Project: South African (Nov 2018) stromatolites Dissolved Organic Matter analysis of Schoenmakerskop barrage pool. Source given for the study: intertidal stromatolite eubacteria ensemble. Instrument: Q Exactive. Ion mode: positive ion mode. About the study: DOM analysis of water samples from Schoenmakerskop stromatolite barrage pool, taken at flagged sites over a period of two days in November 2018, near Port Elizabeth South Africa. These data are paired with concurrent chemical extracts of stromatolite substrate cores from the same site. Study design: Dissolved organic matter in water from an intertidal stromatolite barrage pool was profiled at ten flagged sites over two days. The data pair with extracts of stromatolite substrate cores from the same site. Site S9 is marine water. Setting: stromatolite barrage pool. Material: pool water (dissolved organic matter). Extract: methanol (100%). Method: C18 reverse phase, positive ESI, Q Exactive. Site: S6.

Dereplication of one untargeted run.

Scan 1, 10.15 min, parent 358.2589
86.0965	999	C5H12N+
312.2533	699	C18H34NO3+ (loss of CH2O2)
200.0704	254
132.1018	252	C6H14NO2+
95.0855	167	C7H11+
81.0700	158	C6H9+
163.1482	127	C12H19+ (loss of C7H17NO5)
215.1277	126	C11H19O4+ (loss of C8H17NO)
109.1011	119	C8H13+
121.1011	115
107.0855	101	C8H11+
93.0699	77	C7H9+
133.1011	65	C10H13+
340.1581	64
-> C19H36NO5+; most likely C19H35NO5 as [M+H]+. No structure assigned. Likely class: Carboxylic acids and derivatives.

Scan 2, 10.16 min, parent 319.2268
301.2157	999	C20H29O2+ (loss of H2O)
319.2263	702	C20H31O3+ (precursor)
283.2053	571	C20H27O+ (loss of 2 H2O)
255.2106	500	C19H27+ (loss of CH2O2 + H2O)
95.0855	458	C7H11+
107.0854	429	C8H11+
81.0700	385	C6H9+
109.1011	380	C8H13+
121.1010	348
93.0698	320	C7H9+
177.0908	300	C11H13O2+ (loss of C9H18O)
133.1011	267	C10H13+ (loss of C10H18O3)
119.0854	264	C9H11+
245.1535	243	C16H21O2+ (loss of C4H10O)
-> The ion is C20H31O3+.

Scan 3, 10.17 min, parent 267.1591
179.1430	999	C12H19O+ (loss of C3H4O3)
267.1586	485	C15H23O4+ (precursor)
123.0803	484
123.1167	431	C9H15+ (loss of C6H8O4)
169.0860	295	C9H13O3+ (loss of C6H10O)
151.1481	293	C11H19+ (loss of C4H4O4)
207.1379	282	C13H19O2+ (loss of C2H4O2)
95.0855	263	C7H11+ (loss of C8H12O4)
141.0909	260	C8H13O2+ (loss of C7H10O2)
155.1066	258	C9H15O2+ (loss of C6H8O2)
183.1015	207	C10H15O3+ (loss of C5H8O)
109.0648	206	C7H9O+ (loss of C8H14O3)
161.1324	202	C12H17+ (loss of C3H6O4)
239.1638	198	C14H23O3+ (loss of CO)
-> The ion is C15H23O4+.

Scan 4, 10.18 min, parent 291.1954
291.1951	999	C18H27O3+ (precursor)
99.0440	344	C5H7O2+ (loss of C13H20O)
232.0755	221
273.1848	181	C18H25O2+ (loss of H2O)
191.1428	134	C13H19O+ (loss of C5H8O2)
109.1011	132	C8H13+ (loss of C10H14O3)
107.0854	99	C8H11+ (loss of C10H16O3)
193.1221	97	C12H17O2+ (loss of C6H10O)
95.0854	91	C7H11+ (loss of C11H16O3)
135.0802	84
193.1585	84	C13H21O+ (loss of C5H6O2)
163.1116	83	C11H15O+ (loss of C7H12O2)
250.0862	82
119.0854	77	C9H11+ (loss of C9H16O3)
-> The ion is C18H27O3+.

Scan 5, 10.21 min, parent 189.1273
189.1272	999	C13H17O+ (precursor)
119.0854	235	C9H11+ (loss of C4H6O)
171.1167	163	C13H15+ (loss of H2O)
156.0933	57	C12H12+•
147.1167	42	C11H15+ (loss of C2H2O)
145.1010	22	C11H13+ (loss of C2H4O)
133.1010	21	C10H13+ (loss of C3H4O)
161.1324	16	C12H17+ (loss of CO)
105.0698	15	C8H9+ (loss of C5H8O)
159.1167	10	C12H15+ (loss of CH2O)
143.0854	9
91.0541	8
147.0803	7
131.0853	5
-> The ion is C13H17O+.

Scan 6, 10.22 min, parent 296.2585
279.2315	999	C18H31O2+ (loss of NH3)
95.0855	566	C7H11+
81.0700	522	C6H9+
109.1012	378	C8H13+ (loss of C10H21NO2)
125.0960	275	C8H13O+ (loss of C10H21NO)
121.1012	247
135.1167	244	C10H15+ (loss of C8H19NO2)
296.2604	232	C18H34NO2+ (precursor)
123.1167	215	C9H15+ (loss of C9H19NO2)
107.0854	205	C8H11+ (loss of C10H23NO2)
93.0699	165	C7H9+
261.2210	161	C18H29O+ (loss of H2O + NH3)
97.1011	135	C7H13+ (loss of C11H21NO2)
133.1010	131	C10H13+ (loss of C8H21NO2)
-> The ion is C18H34NO2+.

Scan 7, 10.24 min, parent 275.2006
275.2008	999	C18H27O2+ (precursor)
147.1167	537	C11H15+ (loss of C7H12O2)
135.0803	424
119.0855	364	C9H11+ (loss of C9H16O2)
105.0699	355	C8H9+ (loss of C10H18O2)
95.0855	347	C7H11+ (loss of C11H16O2)
133.1011	339	C10H13+ (loss of C8H14O2)
81.0700	326	C6H9+ (loss of C12H18O2)
257.1899	326	C18H25O+ (loss of H2O)
159.1168	320	C12H15+ (loss of C6H12O2)
107.0855	320	C8H11+ (loss of C10H16O2)
121.1011	272
109.1012	267	C8H13+ (loss of C10H14O2)
93.0699	257	C7H9+ (loss of C11H18O2)
-> The ion is C18H27O2+. Likely class: Fatty Acyls.

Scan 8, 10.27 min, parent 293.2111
275.2007	999	C18H27O2+ (loss of H2O)
293.2127	955	C18H29O3+ (precursor)
107.0855	937	C8H11+ (loss of C10H18O3)
95.0855	594	C7H11+ (loss of C11H18O3)
81.0700	536	C6H9+
109.1012	532	C8H13+ (loss of C10H16O3)
121.1011	509
93.0699	498	C7H9+
133.1010	420	C10H13+ (loss of C8H16O3)
105.0699	391	C8H9+ (loss of C10H20O3)
119.0855	374	C9H11+ (loss of C9H18O3)
111.0804	359	C7H11O+ (loss of C11H18O2)
147.1167	352	C11H15+ (loss of C7H14O3)
159.1167	348	C12H15+ (loss of C6H14O3)
-> The ion is C18H29O3+. Likely class: Fatty Acyls.

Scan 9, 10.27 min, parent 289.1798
289.1803	999	C18H25O3+ (precursor)
109.1012	136	C8H13+ (loss of C10H12O3)
159.0804	124	C11H11O+ (loss of C7H14O2)
127.0389	107	C6H7O3+ (loss of C12H18)
119.0855	103	C9H11+ (loss of C9H14O3)
271.1697	97	C18H23O2+ (loss of H2O)
109.0284	89	C6H5O2+ (loss of C12H20O)
107.0855	87	C8H11+ (loss of C10H14O3)
156.1382	86
121.1011	76
95.0855	68	C7H11+ (loss of C11H14O3)
81.0700	64	C6H9+
123.1167	57	C9H15+ (loss of C9H10O3)
135.0802	57
-> The ion is C18H25O3+.

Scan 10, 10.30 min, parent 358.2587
298.2375	999	C17H32NO3+ (loss of C2H4O2)
86.0964	900	C5H12N+
81.0700	219	C6H9+
95.0854	189	C7H11+
146.1173	180	C7H16NO2+
281.2115	170	C17H29O3+ (loss of C2H7NO2)
149.1324	163	C11H17+
109.1011	146	C8H13+
230.1751	145	C12H24NO3+ (loss of C7H12O2)
309.2061	136	C18H29O4+ (loss of CH7NO)
107.0854	132	C8H11+
93.0698	110	C7H9+
121.1010	101
277.1794	97	C17H25O3+ (loss of C2H11NO2)
-> The ion is C19H36NO5+. Likely class: Carboxylic acids and derivatives.

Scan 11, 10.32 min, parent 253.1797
151.0753	999	C9H11O2+ (loss of C6H14O)
137.0596	529	C8H9O2+ (loss of C7H16O)
123.0803	469
221.1535	438	C14H21O2+ (loss of CH4O)
253.1794	359	C15H25O3+ (precursor)
109.0647	326	C7H9O+ (loss of C8H16O2)
193.1585	129	C13H21O+ (loss of C2H4O2)
95.0854	124	C7H11+ (loss of C8H14O3)
111.0803	121	C7H11O+ (loss of C8H14O2)
109.1011	72	C8H13+ (loss of C7H12O3)
203.1429	67	C14H19O+ (loss of CH6O2)
81.0700	62	C6H9+ (loss of C9H16O3)
105.0698	55	C8H9+ (loss of C7H16O3)
107.0854	55	C8H11+ (loss of C7H14O3)
-> The ion is C15H25O3+.

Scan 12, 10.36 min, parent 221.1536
161.0960	999	C11H13O+ (loss of C3H8O)
165.0545	802
179.1065	793	C11H15O2+ (loss of C3H6)
221.1528	391	C14H21O2+ (precursor)
175.1117	229	C12H15O+ (loss of C2H6O)
137.0596	190	C8H9O2+ (loss of C6H12)
203.1063	168
133.1010	120	C10H13+ (loss of C4H8O2)
119.0854	107	C9H11+ (loss of C5H10O2)
105.0698	96	C8H9+ (loss of C6H12O2)
81.0700	91	C6H9+ (loss of C8H12O2)
95.0854	88	C7H11+ (loss of C7H10O2)
147.1169	86	C11H15+ (loss of C3H6O2)
109.1010	76	C8H13+ (loss of C6H8O2)
-> The ion is C14H21O2+.

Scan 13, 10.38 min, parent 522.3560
184.0732	999	C5H15NO4P+
104.1069	665	C5H14NO+
86.0965	160	C5H12N+
522.3578	159	C26H53NO7P+ (precursor)
504.3445	80	C26H51NO6P+ (loss of H2O)
124.9997	64	C2H6O4P+
107.0855	61	C8H11+
95.0855	52	C7H11+
81.0700	49	C6H9+
109.1011	47	C8H13+
93.0698	43	C7H9+
121.1010	42
133.1009	41	C10H13+
119.0856	37
-> [M+H]+ of LPC 18:1, C26H52NO7P (rule-based lipid annotation).

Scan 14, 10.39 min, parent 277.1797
161.0960	999	C11H13O+ (loss of C6H12O2)
221.1172	827	C13H17O3+ (loss of C4H8)
203.1064	729	C13H15O2+ (loss of C4H10O)
165.0545	355	C9H9O3+ (loss of C8H16)
175.1116	277	C12H15O+ (loss of C5H10O2)
179.1065	211	C11H15O2+ (loss of C6H10O)
191.1428	146	C13H19O+ (loss of C4H6O2)
277.1796	113	C17H25O3+ (precursor)
219.1378	89	C14H19O2+ (loss of C3H6O)
163.0752	77	C10H11O2+ (loss of C7H14O)
133.1011	67	C10H13+ (loss of C7H12O3)
93.0698	54	C7H9+ (loss of C10H16O3)
85.1012	50	C6H13+ (loss of C11H12O3)
165.1272	49	C11H17O+ (loss of C6H8O2)
-> The ion is C17H25O3+.

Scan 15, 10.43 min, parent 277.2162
277.2159	999	C18H29O2+ (precursor)
259.2055	805	C18H27O+ (loss of H2O)
161.0959	799	C11H13O+ (loss of C7H16O)
175.1116	775	C12H15O+ (loss of C6H14O)
221.1170	616
189.1272	535	C13H17O+ (loss of C5H12O)
203.1063	507
109.1011	378	C8H13+ (loss of C10H16O2)
95.0855	365	C7H11+ (loss of C11H18O2)
121.1010	363
147.1167	347	C11H15+ (loss of C7H14O2)
107.0854	344	C8H11+ (loss of C10H18O2)
133.1010	325	C10H13+ (loss of C8H16O2)
85.1012	314	C6H13+ (loss of C12H16O2)
-> The ion is C18H29O2+.

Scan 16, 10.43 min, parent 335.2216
261.1848	999	C17H25O2+ (loss of C3H6O2)
335.2216	615	C20H31O4+ (precursor)
165.0910	192	C10H13O2+ (loss of C10H18O2)
95.0855	185	C7H11+
303.1958	172	C19H27O3+ (loss of CH4O)
317.2114	168	C20H29O3+ (loss of H2O)
109.0647	153	C7H9O+
133.1010	148	C10H13+
107.0854	145	C8H11+
119.0854	136	C9H11+
81.0700	131	C6H9+
93.0698	128	C7H9+
109.1011	125	C8H13+
123.0803	117
-> The ion is C20H31O4+.

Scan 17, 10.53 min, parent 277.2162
95.0855	999	C7H11+ (loss of C11H18O2)
109.1012	931	C8H13+ (loss of C10H16O2)
123.1167	922	C9H15+ (loss of C9H14O2)
277.2126	899
151.1118	833	C10H15O+ (loss of C8H14O)
107.0855	779	C8H11+ (loss of C10H18O2)
259.2054	691	C18H27O+ (loss of H2O)
121.1011	689
119.0855	604	C9H11+ (loss of C9H18O2)
133.1012	597	C10H13+ (loss of C8H16O2)
81.0700	593	C6H9+ (loss of C12H20O2)
147.1167	545	C11H15+ (loss of C7H14O2)
185.1323	530
93.0698	520	C7H9+ (loss of C11H20O2)
-> The ion is C18H29O2+.

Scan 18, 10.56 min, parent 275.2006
275.2000	999	C18H27O2+ (precursor)
191.1428	779	C13H19O+ (loss of C5H8O)
135.0802	542
147.1166	478	C11H15+ (loss of C7H12O2)
257.1898	293	C18H25O+ (loss of H2O)
119.0854	292	C9H11+ (loss of C9H16O2)
99.0439	274	C5H7O2+ (loss of C13H20)
105.0698	273	C8H9+ (loss of C10H18O2)
159.1167	241	C12H15+ (loss of C6H12O2)
133.1010	230	C10H13+ (loss of C8H14O2)
95.0854	230	C7H11+ (loss of C11H16O2)
199.1479	221	C15H19+ (loss of C3H8O2)
107.0855	213	C8H11+ (loss of C10H16O2)
109.0647	192	C7H9O+ (loss of C11H18O)
-> The ion is C18H27O2+.

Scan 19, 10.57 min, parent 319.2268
319.2260	999	C20H31O3+ (precursor)
191.1428	518	C13H19O+ (loss of C7H12O2)
301.2157	412	C20H29O2+ (loss of H2O)
273.2212	261	C19H29O+ (loss of CH2O2)
95.0854	251	C7H11+
81.0700	247	C6H9+
107.0854	245	C8H11+
109.1011	237	C8H13+
121.1011	217
255.2104	209	C19H27+ (loss of CH2O2 + H2O)
189.1272	196	C13H17O+ (loss of C7H14O2)
119.0855	194	C9H11+
133.1010	182	C10H13+ (loss of C10H18O3)
93.0698	170	C7H9+
-> The ion is C20H31O3+.

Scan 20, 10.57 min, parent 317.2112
317.2112	999	C20H29O3+ (precursor)
107.0854	658	C8H11+
299.2007	505	C20H27O2+ (loss of H2O)
135.0802	405
121.1011	397
153.0909	367	C9H13O2+ (loss of C11H16O)
165.1272	326	C11H17O+ (loss of C9H12O2)
109.1011	295	C8H13+
81.0699	195	C6H9+
95.0855	180	C7H11+
125.0960	177	C8H13O+ (loss of C12H16O2)
145.1010	170	C11H13+ (loss of C9H16O3)
93.0698	149	C7H9+
133.1010	147	C10H13+ (loss of C10H16O3)
-> C20H29O3+; most likely C20H28O3 as [M+H]+. No structure assigned.

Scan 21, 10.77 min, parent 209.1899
209.1897	999	C14H25O+ (precursor)
111.0803	115	C7H11O+ (loss of C7H14)
97.0647	112	C6H9O+ (loss of C8H16)
93.0698	62	C7H9+ (loss of C7H16O)
81.0699	44	C6H9+ (loss of C8H16O)
107.0854	44	C8H11+ (loss of C6H14O)
95.0854	43	C7H11+ (loss of C7H14O)
153.1272	37	C10H17O+ (loss of C4H8)
83.0856	34	C6H11+ (loss of C8H14O)
125.0960	27	C8H13O+ (loss of C6H12)
83.0492	26	C5H7O+ (loss of C9H18)
109.1010	26	C8H13+ (loss of C6H12O)
135.1166	25	C10H15+ (loss of C4H10O)
121.1010	20
-> The ion is C14H25O+.

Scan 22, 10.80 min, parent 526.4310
89.0597	999
133.0858	759
85.1012	311	C6H13+
509.4043	247	C27H57O8+ (loss of NH3)
177.1120	232
327.2010	231	C14H31O8+ (loss of C13H29N)
95.0854	55	C7H11+
117.0909	53	C6H13O2+
315.2894	52
87.0440	51	C4H7O2+
111.1167	50	C8H15+
97.1011	48	C7H13+
83.0855	47	C6H11+
109.1011	46	C8H13+
-> C27H60NO8+; most likely C27H56O8 as [M+NH4]+. No structure assigned. Likely class: Organooxygen compounds.
Structure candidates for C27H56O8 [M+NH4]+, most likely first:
- 0.19 CCCCCCCCCCCCCOCCOCCOCCOCCOCCOCCOCCO
- 0.10 CCCCCCCCCCCC(C)OCCOCCOCCOCCOCCOCCOCCO (in silico)
- 0.71 not listed

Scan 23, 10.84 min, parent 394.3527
89.0597	999
195.1225	949	C8H19O5+ (loss of C13H29N)
377.3261	719	C21H45O5+ (loss of NH3)
85.1012	613	C6H13+
133.0858	538
85.0648	353	C5H9O+
87.0441	349	C4H7O2+
113.0959	228	C7H13O+
103.0389	181	C4H7O3+
163.0963	134	C7H15O4+
177.1120	129
107.0702	88	C4H11O3+
151.0964	83	C6H15O4+
107.0854	79	C8H11+
-> C21H48NO5+; most likely C21H44O5 as [M+NH4]+. No structure assigned. Likely class: Organooxygen compounds.
Structure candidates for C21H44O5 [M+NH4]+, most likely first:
- 0.39 2-[2-[2-(2-tridecoxyethoxy)ethoxy]ethoxy]ethanol, CCCCCCCCCCCCCOCCOCCOCCOCCO
- 0.11 2-[2-[2-[2-(11-methyldodecoxy)ethoxy]ethoxy]ethoxy]ethanol, CC(C)CCCCCCCCCCOCCOCCOCCOCCO
- 0.03 CCCCCCCCCC(C)CCOCCOCCOCCOCCO (in silico)
- 0.47 not listed

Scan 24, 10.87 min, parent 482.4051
89.0597	999
133.0858	735
283.1749	379	C12H27O7+ (loss of C13H29N)
85.1012	300	C6H13+
465.3782	280	C25H53O7+ (loss of NH3)
177.1120	228
239.1488	48	C10H23O6+
195.1225	44	C8H19O5+
111.1168	38
113.1325	34
97.1012	33
99.1167	32
315.2897	31
271.2635	30
-> C25H56NO7+; most likely C25H52O7 as [M+NH4]+. No structure assigned. Likely class: Organooxygen compounds.
Structure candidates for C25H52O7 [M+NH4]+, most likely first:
- 0.30 CCCCCCCCCCCCCOCCOCCOCCOCCOCCOCCO
- 0.09 CC(C)CCCCCCCCCCOCCOCCOCCOCCOCCOCCO
- 0.61 not listed

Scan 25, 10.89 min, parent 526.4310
89.0598	999
133.0859	754
85.1013	265	C6H13+
327.2013	240	C14H31O8+ (loss of C13H29N)
177.1121	231
509.4045	194	C27H57O8+ (loss of NH3)
283.1749	53	C12H27O7+
221.1381	47
315.2895	43
239.1488	41	C10H23O6+
117.0909	39
87.0441	37
97.1012	36
111.1167	36
-> C27H60NO8+; most likely C27H56O8 as [M+NH4]+. No structure assigned. Likely class: Organooxygen compounds.
Structure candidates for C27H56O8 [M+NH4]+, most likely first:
- 0.19 CCCCCCCCCCCCCOCCOCCOCCOCCOCCOCCOCCO
- 0.10 CCCCCCCCCCCC(C)OCCOCCOCCOCCOCCOCCOCCO (in silico)
- 0.71 not listed

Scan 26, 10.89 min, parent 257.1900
257.1896	999	C18H25O+ (precursor)
173.1327	157	C13H17+ (loss of C5H8O)
199.1476	131	C15H19+ (loss of C3H6O)
157.1012	129	C12H13+ (loss of C6H12O)
187.1114	129	C13H15O+ (loss of C5H10)
159.1169	125	C12H15+ (loss of C6H10O)
133.1011	121	C10H13+ (loss of C8H12O)
95.0854	116	C7H11+ (loss of C11H14O)
201.1275	114	C14H17O+ (loss of C4H8)
145.1011	101	C11H13+ (loss of C7H12O)
183.1168	96	C14H15+ (loss of C4H10O)
197.1323	90	C15H17+ (loss of C3H8O)
131.0850	88	C10H11+ (loss of C8H14O)
121.1013	78
-> The ion is C18H25O+. Likely class: Prenol lipids.

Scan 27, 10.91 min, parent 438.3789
89.0597	999
133.0858	765
239.1488	559	C10H23O6+ (loss of C13H29N)
421.3521	365	C23H49O6+ (loss of NH3)
85.1012	294	C6H13+
177.1120	152
151.0965	64	C6H15O4+
195.1225	53	C8H19O5+
111.1168	34
99.1167	31
113.1323	30
97.1012	28
107.0703	27
83.0856	26
-> C23H52NO6+; most likely C23H48O6 as [M+NH4]+. No structure assigned. Likely class: Organooxygen compounds.
Structure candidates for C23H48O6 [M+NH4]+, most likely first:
- 0.30 2-[2-[2-[2-(2-tridecoxyethoxy)ethoxy]ethoxy]ethoxy]ethanol, CCCCCCCCCCCCCOCCOCCOCCOCCOCCO
- 0.70 not listed

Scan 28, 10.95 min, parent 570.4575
89.0597	999	C4H9O2+
133.0858	677	C6H13O3+
227.2004	450	C14H27O2+
177.1120	197	C8H17O4+
85.1012	192	C6H13+
371.2272	137	C16H35O9+ (loss of C13H29N)
553.4304	93	C29H61O9+ (loss of NH3)
87.0441	68	C4H7O2+
95.0854	54	C7H11+
107.0854	43	C8H11+
283.1738	41
93.0699	41	C7H9+
117.0910	40	C6H13O2+
145.1012	37
-> C29H64NO9+; most likely C29H60O9 as [M+NH4]+. No structure assigned. Likely class: Organooxygen compounds.
Structure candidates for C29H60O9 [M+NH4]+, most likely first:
- 0.30 CCCCCCCCCCCCCOCCOCCOCCOCCOCCOCCOCCOCCO
- 0.07 CC(C)CCCCCCCCCCOCCOCCOCCOCCOCCOCCOCCOCCO
- 0.63 not listed

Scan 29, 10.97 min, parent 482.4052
89.0597	999
133.0859	683
283.1751	400	C12H27O7+ (loss of C13H29N)
177.1121	212
85.1013	208	C6H13+
465.3784	183	C25H53O7+ (loss of NH3)
239.1488	47	C10H23O6+
195.1226	46	C8H19O5+
99.1169	29
107.0702	25
87.0441	23
97.1013	22
-> C25H56NO7+; most likely C25H52O7 as [M+NH4]+. No structure assigned. Likely class: Organooxygen compounds.
Structure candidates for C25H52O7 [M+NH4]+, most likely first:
- 0.28 CCCCCCCCCCCCCOCCOCCOCCOCCOCCOCCO
- 0.06 CCCCCCCCCCCC(C)OCCOCCOCCOCCOCCOCCO (in silico)
- 0.66 not listed

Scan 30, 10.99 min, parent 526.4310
89.0597	999
133.0858	697
227.2004	421	C14H27O2+
327.2010	259	C14H31O8+ (loss of C13H29N)
177.1120	188
85.1012	167	C6H13+
509.4037	110	C27H57O8+ (loss of NH3)
95.0855	52	C7H11+
107.0854	49	C8H11+
119.0856	46	C9H11+
93.0697	43	C7H9+
145.1012	43	C11H13+
109.0648	42	C7H9O+
105.0697	40	C8H9+
-> C27H60NO8+; most likely C27H56O8 as [M+NH4]+. No structure assigned. Likely class: Organooxygen compounds.
Structure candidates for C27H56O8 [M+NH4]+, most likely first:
- 0.45 CCCCCCCCCCCCCOCCOCCOCCOCCOCCOCCOCCO
- 0.06 CC(C)CCCCCCCCCCOCCOCCOCCOCCOCCOCCOCCO
- 0.49 not listed

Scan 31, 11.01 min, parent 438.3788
89.0597	999
133.0858	705
239.1488	566	C10H23O6+ (loss of C13H29N)
421.3521	201	C23H49O6+ (loss of NH3)
85.1012	193	C6H13+
177.1121	124
151.0964	56	C6H15O4+
195.1225	51	C8H19O5+
107.0702	29
99.1167	26
183.2104	22
-> C23H52NO6+; most likely C23H48O6 as [M+NH4]+. No structure assigned. Likely class: Organooxygen compounds.
Structure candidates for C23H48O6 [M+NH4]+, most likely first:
- 0.30 2-[2-[2-[2-(2-tridecoxyethoxy)ethoxy]ethoxy]ethoxy]ethanol, CCCCCCCCCCCCCOCCOCCOCCOCCOCCO
- 0.70 not listed

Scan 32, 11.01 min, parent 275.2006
275.2005	999	C18H27O2+ (precursor)
187.1116	640	C13H15O+ (loss of C5H12O)
257.1898	505	C18H25O+ (loss of H2O)
145.1011	443	C11H13+ (loss of C7H14O2)
159.1167	441	C12H15+ (loss of C6H12O2)
173.0959	193	C12H13O+ (loss of C6H14O)
229.1950	124	C17H25+ (loss of CH2O2)
131.0854	105	C10H11+ (loss of C8H16O2)
119.0852	94	C9H11+ (loss of C9H16O2)
205.1230	87	C13H17O2+ (loss of C5H10)
173.1322	85	C13H17+ (loss of C5H10O2)
117.0699	79	C9H9+ (loss of C9H18O2)
105.0700	74	C8H9+ (loss of C10H18O2)
157.1010	69	C12H13+ (loss of C6H14O2)
-> The ion is C18H27O2+.

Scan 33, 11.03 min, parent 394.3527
195.1226	999	C8H19O5+ (loss of C13H29N)
89.0597	902
133.0858	493
377.3260	212	C21H45O5+ (loss of NH3)
85.1013	179	C6H13+
177.1121	119
151.0965	92	C6H15O4+
107.0702	85	C4H11O3+
-> C21H48NO5+; most likely C21H44O5 as [M+NH4]+. No structure assigned. Likely class: Organooxygen compounds.
Structure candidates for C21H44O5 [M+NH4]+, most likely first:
- 0.13 2-[2-[2-(2-tridecoxyethoxy)ethoxy]ethoxy]ethanol, CCCCCCCCCCCCCOCCOCCOCCOCCO
- 0.06 2-[2-[2-(2-tridecan-7-yloxyethoxy)ethoxy]ethoxy]ethanol, CCCCCCC(CCCCCC)OCCOCCOCCOCCO
- 0.04 CCCCCCCCCCCC(C)OCCOCCOCCOCCO (in silico)
- 0.77 not listed
